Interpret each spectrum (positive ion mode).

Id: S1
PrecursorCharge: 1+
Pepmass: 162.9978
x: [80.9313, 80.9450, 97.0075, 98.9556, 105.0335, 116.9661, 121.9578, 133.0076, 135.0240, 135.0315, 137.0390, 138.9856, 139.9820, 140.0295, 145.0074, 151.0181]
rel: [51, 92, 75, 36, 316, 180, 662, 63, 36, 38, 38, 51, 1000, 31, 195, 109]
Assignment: Unassigned. It comes off at 13.6 min.

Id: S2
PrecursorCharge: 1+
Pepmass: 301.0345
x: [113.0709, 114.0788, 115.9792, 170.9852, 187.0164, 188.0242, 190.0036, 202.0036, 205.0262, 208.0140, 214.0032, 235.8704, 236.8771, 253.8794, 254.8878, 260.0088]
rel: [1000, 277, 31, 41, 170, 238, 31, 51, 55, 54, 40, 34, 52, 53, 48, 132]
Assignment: Unassigned. It comes off at 12.4 min.

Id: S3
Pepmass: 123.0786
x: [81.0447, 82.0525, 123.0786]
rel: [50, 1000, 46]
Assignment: Not annotated. It comes off at 11.3 min.

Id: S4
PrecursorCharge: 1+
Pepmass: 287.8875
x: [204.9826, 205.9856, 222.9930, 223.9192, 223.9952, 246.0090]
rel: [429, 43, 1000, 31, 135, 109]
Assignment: Unassigned. It comes off at 12.9 min.

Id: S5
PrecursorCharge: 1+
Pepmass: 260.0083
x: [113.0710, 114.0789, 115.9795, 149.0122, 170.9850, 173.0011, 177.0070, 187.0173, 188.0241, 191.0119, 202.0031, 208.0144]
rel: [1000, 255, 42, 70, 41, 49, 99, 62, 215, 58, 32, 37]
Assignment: No annotation. It comes off at 12.6 min.

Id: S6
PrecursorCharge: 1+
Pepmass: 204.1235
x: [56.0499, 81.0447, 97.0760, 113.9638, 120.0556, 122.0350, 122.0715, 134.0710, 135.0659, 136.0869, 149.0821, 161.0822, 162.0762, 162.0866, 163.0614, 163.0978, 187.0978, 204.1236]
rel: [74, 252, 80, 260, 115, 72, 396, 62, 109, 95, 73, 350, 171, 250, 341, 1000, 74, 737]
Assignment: Composition C10H14N5+; not identified further. (p = 0.98). It comes off at 11.2 min.

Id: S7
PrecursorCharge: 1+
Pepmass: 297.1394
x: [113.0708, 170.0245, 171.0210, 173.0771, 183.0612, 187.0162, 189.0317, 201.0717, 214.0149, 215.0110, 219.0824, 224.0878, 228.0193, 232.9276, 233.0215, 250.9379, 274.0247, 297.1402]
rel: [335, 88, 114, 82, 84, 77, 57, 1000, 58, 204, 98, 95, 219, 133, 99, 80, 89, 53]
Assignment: No annotation. It comes off at 12.1 min.

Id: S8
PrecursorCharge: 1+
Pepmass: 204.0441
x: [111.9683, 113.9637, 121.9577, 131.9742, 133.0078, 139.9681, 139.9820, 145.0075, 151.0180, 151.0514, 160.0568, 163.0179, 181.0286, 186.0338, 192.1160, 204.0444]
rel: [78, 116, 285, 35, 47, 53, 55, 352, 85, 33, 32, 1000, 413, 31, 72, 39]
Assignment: Unknown. It comes off at 12.6 min.

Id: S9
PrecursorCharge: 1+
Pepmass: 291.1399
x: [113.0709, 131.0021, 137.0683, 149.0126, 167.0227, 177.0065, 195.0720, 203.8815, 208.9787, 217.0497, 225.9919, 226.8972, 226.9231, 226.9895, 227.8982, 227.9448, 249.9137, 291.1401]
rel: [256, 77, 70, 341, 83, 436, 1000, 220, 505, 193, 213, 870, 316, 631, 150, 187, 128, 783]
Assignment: Unknown. It comes off at 12.3 min.

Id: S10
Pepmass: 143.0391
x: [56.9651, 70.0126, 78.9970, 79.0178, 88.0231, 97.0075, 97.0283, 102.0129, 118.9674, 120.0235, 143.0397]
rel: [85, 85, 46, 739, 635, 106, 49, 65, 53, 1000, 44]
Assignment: No confident match or formula. It comes off at 13.0 min.

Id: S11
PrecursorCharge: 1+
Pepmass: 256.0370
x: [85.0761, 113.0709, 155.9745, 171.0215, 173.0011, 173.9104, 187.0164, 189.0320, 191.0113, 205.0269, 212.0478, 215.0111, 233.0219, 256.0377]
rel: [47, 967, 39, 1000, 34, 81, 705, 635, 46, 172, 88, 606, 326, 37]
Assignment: Not annotated. It comes off at 13.3 min.

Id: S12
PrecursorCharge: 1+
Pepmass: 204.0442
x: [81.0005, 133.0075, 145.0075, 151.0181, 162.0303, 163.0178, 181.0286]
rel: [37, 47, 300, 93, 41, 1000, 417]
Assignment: Unknown. It comes off at 14.1 min.

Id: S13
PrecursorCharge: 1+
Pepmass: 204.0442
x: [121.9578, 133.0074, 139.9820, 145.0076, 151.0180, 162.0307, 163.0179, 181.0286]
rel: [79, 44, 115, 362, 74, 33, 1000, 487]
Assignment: Unassigned. It comes off at 13.8 min.

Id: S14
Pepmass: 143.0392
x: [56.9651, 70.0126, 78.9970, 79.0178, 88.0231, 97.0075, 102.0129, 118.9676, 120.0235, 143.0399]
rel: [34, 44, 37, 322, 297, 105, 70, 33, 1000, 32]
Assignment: No confident match or formula. It comes off at 13.3 min.

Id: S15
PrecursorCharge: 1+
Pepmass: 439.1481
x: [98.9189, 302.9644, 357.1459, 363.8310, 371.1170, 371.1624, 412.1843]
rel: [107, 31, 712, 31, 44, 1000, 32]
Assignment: Unknown. It comes off at 11.8 min.

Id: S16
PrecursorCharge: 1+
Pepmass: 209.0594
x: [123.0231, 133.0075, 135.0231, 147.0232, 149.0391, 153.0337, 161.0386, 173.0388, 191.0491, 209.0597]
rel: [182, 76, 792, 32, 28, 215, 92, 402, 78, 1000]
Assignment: Precursor ion composition C14H9O2+; no structure assigned. It comes off at 14.3 min.

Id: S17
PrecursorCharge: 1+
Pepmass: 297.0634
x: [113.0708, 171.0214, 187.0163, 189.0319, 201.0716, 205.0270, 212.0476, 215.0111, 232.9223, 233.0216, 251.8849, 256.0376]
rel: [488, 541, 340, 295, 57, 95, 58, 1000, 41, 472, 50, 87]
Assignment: Not annotated. It comes off at 12.8 min.

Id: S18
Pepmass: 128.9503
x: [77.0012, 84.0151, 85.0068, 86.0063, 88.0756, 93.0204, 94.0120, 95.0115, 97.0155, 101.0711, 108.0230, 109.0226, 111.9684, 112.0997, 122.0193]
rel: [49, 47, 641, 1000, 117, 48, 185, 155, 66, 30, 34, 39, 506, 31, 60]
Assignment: Unknown. It comes off at 12.5 min.

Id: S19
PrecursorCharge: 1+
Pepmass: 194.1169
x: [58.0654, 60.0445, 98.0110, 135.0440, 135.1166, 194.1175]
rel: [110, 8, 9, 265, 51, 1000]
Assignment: Composition C11H16NO2+; not identified further. (p = 1.00). It comes off at 11.8 min.
Possible structures for C11H16NO2 [M]+ (probability): (4-carboxyphenyl)methyl-trimethylazanium, C[N+](C)(C)Cc1ccc(C(=O)O)cc1: 0.30; none of these: 0.70

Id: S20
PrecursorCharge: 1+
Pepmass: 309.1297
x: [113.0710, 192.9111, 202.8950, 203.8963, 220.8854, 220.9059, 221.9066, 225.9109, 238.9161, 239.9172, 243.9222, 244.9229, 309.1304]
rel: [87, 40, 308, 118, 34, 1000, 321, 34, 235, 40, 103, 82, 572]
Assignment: Not annotated. It comes off at 12.4 min.

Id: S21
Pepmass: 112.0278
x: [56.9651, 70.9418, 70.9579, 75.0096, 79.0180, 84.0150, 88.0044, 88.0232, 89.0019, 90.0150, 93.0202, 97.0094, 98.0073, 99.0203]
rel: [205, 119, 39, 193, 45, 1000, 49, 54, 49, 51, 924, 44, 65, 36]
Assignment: Not annotated. It comes off at 13.9 min.

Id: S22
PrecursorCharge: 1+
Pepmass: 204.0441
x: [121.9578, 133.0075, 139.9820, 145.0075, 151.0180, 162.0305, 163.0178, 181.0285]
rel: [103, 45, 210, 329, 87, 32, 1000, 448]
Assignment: No annotation. It comes off at 13.6 min.

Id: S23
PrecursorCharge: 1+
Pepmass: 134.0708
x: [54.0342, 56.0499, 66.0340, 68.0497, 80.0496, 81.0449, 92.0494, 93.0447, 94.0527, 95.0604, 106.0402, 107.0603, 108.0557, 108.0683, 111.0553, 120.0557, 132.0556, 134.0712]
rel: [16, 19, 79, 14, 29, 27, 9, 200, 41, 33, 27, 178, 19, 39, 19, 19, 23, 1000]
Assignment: Composition C7H8N3+; not identified further. (p = 1.00). It comes off at 11.3 min.

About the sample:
Source: Equus quagga boehmi
Instrument: Q Exactive
Study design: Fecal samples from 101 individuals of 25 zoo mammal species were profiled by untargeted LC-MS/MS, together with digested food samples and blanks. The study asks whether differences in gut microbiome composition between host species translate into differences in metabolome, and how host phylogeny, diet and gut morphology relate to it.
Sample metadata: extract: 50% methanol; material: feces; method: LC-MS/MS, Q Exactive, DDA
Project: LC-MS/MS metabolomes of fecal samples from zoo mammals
Keywords: Feces
